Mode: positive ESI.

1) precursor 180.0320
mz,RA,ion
70.0653,445,C4H8N+ (loss of CH2O4S)
73.0285,42,C3H5O2+ (loss of C2H5NO2S)
80.0495,210,C5H6N+ (loss of H4O4S)
82.0652,41,C5H8N+ (loss of H2O4S)
98.0599,75,C5H8NO+ (loss of H2O3S)
108.0112,501,C2H6NO2S+ (loss of C3H4O2)
108.9952,29,C2H5O3S+ (loss of C3H5NO)
134.0267,143,C4H8NO2S+ (loss of CH2O2)
152.0373,275,C4H10NO3S+ (loss of CO)
156.9748,40,
162.0217,74,C5H8NO3S+ (loss of H2O)
174.9849,28,
180.0321,1000,C5H10NO4S+ (precursor)
Call: Composition C5H10NO4S+; not identified further. RT 20 s.

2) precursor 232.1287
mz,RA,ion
58.0655,174,C3H8N+ (loss of C6H10N2O4)
70.0653,170,C4H8N+ (loss of C5H10N2O4)
71.0687,59,
73.0649,60,C4H9O+ (loss of C5H9N3O3)
86.0599,249,C4H8NO+ (loss of C5H10N2O3)
86.0964,187,C5H12N+ (loss of C4H6N2O4)
87.0553,69,C3H7N2O+ (loss of C6H11NO3)
90.0548,258,C3H8NO2+ (loss of C6H10N2O2)
100.0754,149,C5H10NO+ (loss of C4H8N2O3)
101.0595,65,C5H9O2+ (loss of C4H9N3O2)
115.0499,71,C4H7N2O2+ (loss of C5H11NO2)
132.0764,686,C4H10N3O2+ (loss of C5H8O2)
142.0862,79,C7H12NO2+ (loss of C2H6N2O2)
143.0894,98,
144.0906,139,
200.1025,1000,C8H14N3O3+ (loss of CH4O)
214.1185,119,C9H16N3O3+ (loss of H2O)
232.1288,800,C9H18N3O4+ (precursor)
Call: C9H18N3O4+; most likely C9H17N3O4 as [M+H]+. No structure assigned. Likely class: Carboxylic acids and derivatives. RT 23 s.

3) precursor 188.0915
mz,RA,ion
56.0498,134,C3H6N+ (loss of C5H8O4)
70.0653,75,C4H8N+ (loss of C4H6O4)
74.0604,83,C3H8NO+ (loss of C5H6O3)
82.0651,266,C5H8N+ (loss of C3H6O4)
84.0441,105,C4H6NO+ (loss of C4H8O3)
84.9594,89,
86.0962,90,C5H12N+ (loss of C3H2O4)
87.0439,121,C4H7O2+ (loss of C4H7NO2)
88.0214,286,
88.0393,336,C3H6NO2+ (loss of C5H8O2)
98.0597,66,C5H8NO+ (loss of C3H6O3)
100.0753,325,C5H10NO+ (loss of C3H4O3)
102.0549,106,C4H8NO2+ (loss of C4H6O2)
110.0599,793,C6H8NO+ (loss of C2H6O3)
116.0704,420,C5H10NO2+ (loss of C3H4O2)
128.0704,1000,C6H10NO2+ (loss of C2H4O2)
144.0653,309,C6H10NO3+ (loss of C2H4O)
188.0914,365,C8H14NO4+ (precursor)
Call: Composition C8H14NO4+; not identified further. RT 29 s.

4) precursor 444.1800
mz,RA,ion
69.0701,731,C5H9+
70.0653,55,C4H8N+
76.0216,688,C2H6NS+
84.0444,315,C4H6NO+
86.0965,73,C5H12N+
93.9954,54,CH4NO2S+
94.8993,52,
116.0163,248,C4H6NOS+
130.0495,738,C5H8NO3+
137.0961,512,C9H13O+
144.0106,103,C5H6NO2S+
162.0218,1000,C5H8NO3S+
179.0484,845,
186.0836,69,
233.0585,246,
245.0595,74,C9H13N2O4S+ (loss of C10H17NO3)
308.0893,226,C15H16O7+•
385.9275,58,
Call: C19H30N3O7S+; most likely C19H29N3O7S as [M+H]+. No structure assigned. Likely class: Carboxylic acids and derivatives. RT 152 s.
Candidates for C19H29N3O7S [M+H]+, with the chance of each: CCCCC=CC=CC(=O)NC(CCC(=O)NC(CS)C(=O)NCC(=O)O)C(=O)O (in silico): 0.18; none of these: 0.82

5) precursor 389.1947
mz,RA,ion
71.0494,53,C4H7O+
79.0541,85,C6H7+
81.0335,59,C5H5O+
81.0699,125,C6H9+
91.0540,82,C7H7+
105.0698,91,C8H9+
107.0491,106,C7H7O+
109.0648,217,C7H9O+
133.0650,76,C9H9O+
133.1010,52,C10H13+
135.0442,77,C8H7O2+
145.0645,65,C10H9O+
153.0543,48,C8H9O3+
157.1017,54,C12H13+
175.1108,53,C12H15O+
353.1720,68,
371.1856,98,C22H27O5+ (loss of H2O)
389.1954,1000,C22H29O6+ (precursor)
Call: Composition C22H29O6+; not identified further. RT 234 s.

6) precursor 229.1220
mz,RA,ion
67.0545,40,C5H7+ (loss of C10H10O2)
81.0698,57,C6H9+ (loss of C9H8O2)
107.0490,325,C7H7O+ (loss of C8H10O)
109.1013,119,C8H13+ (loss of C7H4O2)
131.0852,35,C10H11+ (loss of C5H6O2)
135.0801,62,C9H11O+ (loss of C6H6O)
145.0645,37,C10H9O+ (loss of C5H8O)
155.0857,40,C12H11+ (loss of C3H6O2)
159.0805,65,C11H11O+ (loss of C4H6O)
169.1008,62,C13H13+ (loss of C2H4O2)
173.0595,622,C11H9O2+ (loss of C4H8)
173.0964,116,C12H13O+ (loss of C3H4O)
183.1161,59,C14H15+ (loss of CH2O2)
187.0747,44,C12H11O2+ (loss of C3H6)
201.0904,35,C13H13O2+ (loss of C2H4)
201.1272,160,C14H17O+ (loss of CO)
211.1119,125,C15H15O+ (loss of H2O)
229.1224,1000,C15H17O2+ (precursor)
Call: Composition C15H17O2+; not identified further. RT 244 s.

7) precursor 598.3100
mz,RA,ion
86.0964,208,C5H12N+
104.1068,562,C5H14NO+
124.9996,103,
184.0730,1000,
Call: Composition C28H50NNaO9P+; not identified further. This ion alone may not settle the call. RT 263 s.

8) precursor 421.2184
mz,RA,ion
95.0855,24,C7H11+
116.9357,22,
119.1297,18,
297.1307,154,C13H22NaO6+ (loss of C8H12O)
421.2168,1000,C21H34NaO7+ (precursor)
Call: Composition C21H34NaO7+; not identified further. RT 278 s.

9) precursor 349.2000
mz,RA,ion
67.0545,93,C5H7+
69.0701,112,C5H9+
79.0543,126,C6H7+
81.0698,126,C6H9+
93.0696,110,C7H9+
95.0852,92,C7H11+
105.0696,121,C8H9+
107.0852,103,C8H11+
109.1009,92,C8H13+
119.0853,80,C9H11+
121.0642,81,C8H9O+
125.0957,104,C8H13O+
131.0850,121,C10H11+
133.1011,116,C10H13+
145.1010,79,C11H13+
229.1939,87,C17H25+ (loss of C3H4O5)
275.1992,120,C18H27O2+ (loss of C2H2O3)
349.1994,1000,C20H29O5+ (precursor)
Call: Composition C20H29O5+; not identified further. RT 291 s.

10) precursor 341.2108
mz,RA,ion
67.0545,123,C5H7+
81.0698,171,C6H9+
91.0539,204,C7H7+
93.0697,163,C7H9+
95.0852,134,C7H11+
105.0700,134,C8H9+
113.1490,115,
119.0852,213,C9H11+
129.0695,146,C10H9+
133.1011,108,C10H13+
135.0797,132,C9H11O+
143.0852,145,C11H11+ (loss of C11H18O3)
145.1013,135,C11H13+ (loss of C11H16O3)
149.0959,124,C10H13O+ (loss of C12H16O2)
159.1164,219,C12H15+ (loss of C10H14O3)
169.0997,119,
323.1994,524,C22H27O2+ (loss of H2O)
341.2110,1000,C22H29O3+ (precursor)
Call: Composition C22H29O3+; not identified further. RT 300 s.

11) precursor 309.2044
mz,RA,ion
67.0545,443,C5H7+
69.0700,432,C5H9+
71.0857,221,C5H11+
79.0543,271,C6H7+
81.0335,412,C5H5O+
81.0700,422,C6H9+
83.0492,216,C5H7O+
93.0698,415,C7H9+
95.0490,508,C6H7O+
95.0853,208,C7H11+
105.0697,191,C8H9+
107.0851,245,C8H11+
109.0647,157,C7H9O+
109.1011,220,C8H13+
133.1010,258,C10H13+ (loss of C8H16O4)
151.1115,1000,C10H15O+ (loss of C8H14O3)
277.2146,339,
309.2060,298,C18H29O4+ (precursor)
Call: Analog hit: FA 18:3;O | [M+H]+ | delta +13.9793 | +O -H2. That gives C18H28O4 ([M+H]+). Likely change: CH2 oxidized to a carbonyl. The formula is firmer than the structure. RT 323 s.

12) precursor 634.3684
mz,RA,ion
86.0964,147,C5H12N+
104.1068,136,C5H14NO+
184.0730,1000,C5H15NO4P+
Call: Composition C31H57NO10P+; not identified further. RT 373 s.

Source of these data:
Species: Mus musculus
Mass spectrometer: Q Exactive
Preparation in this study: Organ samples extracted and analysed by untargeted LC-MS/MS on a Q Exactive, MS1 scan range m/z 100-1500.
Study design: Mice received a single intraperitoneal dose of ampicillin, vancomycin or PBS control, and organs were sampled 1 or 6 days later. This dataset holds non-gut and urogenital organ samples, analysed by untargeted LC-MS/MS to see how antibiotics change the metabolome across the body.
Run details: sex: female; material: heart
Title: ABX 3D Mouse Plates 22-28
Accession: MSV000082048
